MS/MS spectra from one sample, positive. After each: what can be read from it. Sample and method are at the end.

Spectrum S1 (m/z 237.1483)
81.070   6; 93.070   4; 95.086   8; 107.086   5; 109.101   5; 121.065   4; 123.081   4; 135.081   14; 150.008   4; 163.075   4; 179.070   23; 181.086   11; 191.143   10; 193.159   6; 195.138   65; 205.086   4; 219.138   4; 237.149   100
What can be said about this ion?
Composition C14H21O3+; not identified further. Eluted at 223 s.
Fragment ions: 237.149: C14H21O3+ precursor | 219.138: C14H19O2+ | 195.138: C12H19O2+ | 193.159: C13H21O+ | 191.143: C13H19O+ | 181.086: C10H13O3+ | 179.070: C10H11O3+ | 163.075: C10H11O2+ | 135.081: C9H11O+ | 123.081: C8H11O+ | 121.065: C8H9O+ | 109.101: C8H13+ | 107.086: C8H11+ | 95.086: C7H11+ | 93.070: C7H9+ | 81.070: C6H9+

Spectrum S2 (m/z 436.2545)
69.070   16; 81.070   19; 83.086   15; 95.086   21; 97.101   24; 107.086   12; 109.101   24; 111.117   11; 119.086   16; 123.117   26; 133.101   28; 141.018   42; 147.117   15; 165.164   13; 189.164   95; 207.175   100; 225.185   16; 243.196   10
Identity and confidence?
Ion C20H38NO9+, likely [M+NH4]+ of C20H34O9; structure open. Eluted at 224 s.
Fragment ions: 243.196: C14H27O3+ | 225.185: C14H25O2+ | 207.175: C14H23O+ | 189.164: C14H21+ | 165.164: C12H21+ | 147.117: C11H15+ | 141.018: C6H5O4+ | 133.101: C10H13+ | 123.117: C9H15+ | 119.086: C9H11+ | 111.117: C8H15+ | 109.101: C8H13+ | 107.086: C8H11+ | 97.101: C7H13+ | 95.086: C7H11+ | 83.086: C6H11+ | 81.070: C6H9+ | 69.070: C5H9+

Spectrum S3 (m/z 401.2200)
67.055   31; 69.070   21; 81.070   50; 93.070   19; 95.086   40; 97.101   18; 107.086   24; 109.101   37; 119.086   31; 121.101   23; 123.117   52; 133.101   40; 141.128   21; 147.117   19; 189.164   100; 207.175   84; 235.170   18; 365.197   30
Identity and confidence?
Composition C20H33O8+; not identified further. Eluted at 224 s.
Fragment ions: 365.197: C20H29O6+ | 235.170: C15H23O2+ | 207.175: C14H23O+ | 189.164: C14H21+ | 147.117: C11H15+ | 141.128: C9H17O+ | 133.101: C10H13+ | 123.117: C9H15+ | 121.101: C9H13+ | 119.086: C9H11+ | 109.101: C8H13+ | 107.086: C8H11+ | 97.101: C7H13+ | 95.086: C7H11+ | 93.070: C7H9+ | 81.070: C6H9+ | 69.070: C5H9+ | 67.055: C5H7+

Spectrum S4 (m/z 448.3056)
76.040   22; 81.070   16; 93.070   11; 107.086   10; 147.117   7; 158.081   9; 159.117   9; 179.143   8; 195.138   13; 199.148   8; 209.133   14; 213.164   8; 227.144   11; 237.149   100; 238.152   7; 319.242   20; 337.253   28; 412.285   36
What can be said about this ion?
Composition C26H42NO5+; not identified further. Likely class: Steroids and steroid derivatives. Eluted at 224 s.
Fragment ions: 412.285: C26H38NO3+ | 337.253: C24H33O+ | 319.242: C24H31+ | 237.149: C14H21O3+ | 227.144: C16H19O+ | 213.164: C16H21+ | 209.133: C16H17+ | 199.148: C15H19+ | 195.138: C12H19O2+ | 179.143: C12H19O+ | 159.117: C12H15+ | 158.081: C7H12NO3+ | 147.117: C11H15+ | 107.086: C8H11+ | 93.070: C7H9+ | 81.070: C6H9+ | 76.040: C2H6NO2+

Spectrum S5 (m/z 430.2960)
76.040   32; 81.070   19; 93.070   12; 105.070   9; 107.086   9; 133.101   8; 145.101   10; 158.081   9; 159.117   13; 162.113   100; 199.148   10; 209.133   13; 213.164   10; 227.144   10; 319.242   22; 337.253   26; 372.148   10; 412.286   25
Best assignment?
Composition C26H40NO4+; not identified further. Likely class: Steroids and steroid derivatives. Eluted at 226 s.
Fragment ions: 412.286: C26H38NO3+ | 337.253: C24H33O+ | 319.242: C24H31+ | 227.144: C16H19O+ | 213.164: C16H21+ | 209.133: C16H17+ | 199.148: C15H19+ | 162.113: C7H16NO3+ | 159.117: C12H15+ | 158.081: C7H12NO3+ | 145.101: C11H13+ | 133.101: C10H13+ | 107.086: C8H11+ | 105.070: C8H9+ | 93.070: C7H9+ | 81.070: C6H9+ | 76.040: C2H6NO2+

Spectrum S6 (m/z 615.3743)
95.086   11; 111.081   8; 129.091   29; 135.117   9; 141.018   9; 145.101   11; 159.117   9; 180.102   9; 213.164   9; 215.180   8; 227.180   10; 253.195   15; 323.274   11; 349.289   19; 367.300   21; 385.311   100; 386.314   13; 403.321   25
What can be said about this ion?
Ion C32H55O11+, likely [M+H]+ of C32H54O11; structure open. Likely class: Steroids and steroid derivatives. Eluted at 226 s.
Fragment ions: 403.321: C26H43O3+ | 385.311: C26H41O2+ | 323.274: C24H35+ | 253.195: C19H25+ | 227.180: C17H23+ | 215.180: C16H23+ | 213.164: C16H21+ | 159.117: C12H15+ | 145.101: C11H13+ | 141.018: C6H5O4+ | 135.117: C10H15+ | 129.091: C7H13O2+ | 111.081: C7H11O+ | 95.086: C7H11+

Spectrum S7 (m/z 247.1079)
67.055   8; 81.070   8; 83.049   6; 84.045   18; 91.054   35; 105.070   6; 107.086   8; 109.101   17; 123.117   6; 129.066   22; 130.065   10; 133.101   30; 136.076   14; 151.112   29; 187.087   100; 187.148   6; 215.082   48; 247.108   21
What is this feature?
Composition C13H15N2O3+; not identified further. Eluted at 227 s.
Fragment ions: 247.108: C13H15N2O3+ precursor | 215.082: C12H11N2O2+ | 187.087: C11H11N2O+ | 151.112: C10H15O+ | 136.076: C8H10NO+ | 133.101: C10H13+ | 130.065: C9H8N+ | 129.066: C5H9N2O2+ | 107.086: C8H11+ | 105.070: C8H9+ | 91.054: C7H7+ | 84.045: C4H6NO+ | 83.049: C5H7O+ | 81.070: C6H9+ | 67.055: C5H7+
Candidates, with the chance of each: Phenylacetylglutamine, NC(=O)CCC(NC(=O)Cc1ccccc1)C(=O)O as [M+H-H2O]+: 30% | C=C1NC(=O)C(Cc2ccccc2)(OC)NC1=O as [M+H]+ (in silico): 3% | none of these: 67%

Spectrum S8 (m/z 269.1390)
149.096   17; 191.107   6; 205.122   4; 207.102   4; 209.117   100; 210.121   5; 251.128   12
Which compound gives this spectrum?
Ion C14H21O5+, likely [M+H]+ of C14H20O5; structure open. Eluted at 227 s.
Fragment ions: 251.128: C14H19O4+ | 209.117: C12H17O3+ | 191.107: C12H15O2+ | 149.096: C10H13O+
Candidates for C14H20O5 [M+H]+, with the chance of each: 3,4-dimethyl-5-carboxyethyl-2-furanpentanoic acid, Cc1c(CCCCC(=O)O)oc(CCC(=O)O)c1C: 45% | CCCCCc1oc(CCC(=O)O)c(C(=O)O)c1C: 21% | 2-[3-(carboxymethyl)-5-hydroxy-1-adamantyl]acetic acid, O=C(O)CC12CC3CC(O)(C1)CC(CC(=O)O)(C3)C2: 4% | CC1CCC2CC(=O)OC3OC4(C)CCC1C23OO4: 3% | none of these: 27%

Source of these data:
Organism: Homo sapiens
Mass spectrometer: Q Exactive
Sample: material: urine; method: C18 positive ESI, Q Exactive; clinical group: healthy; extract: methanol
Data set: Amerindians UrbanizationGradient
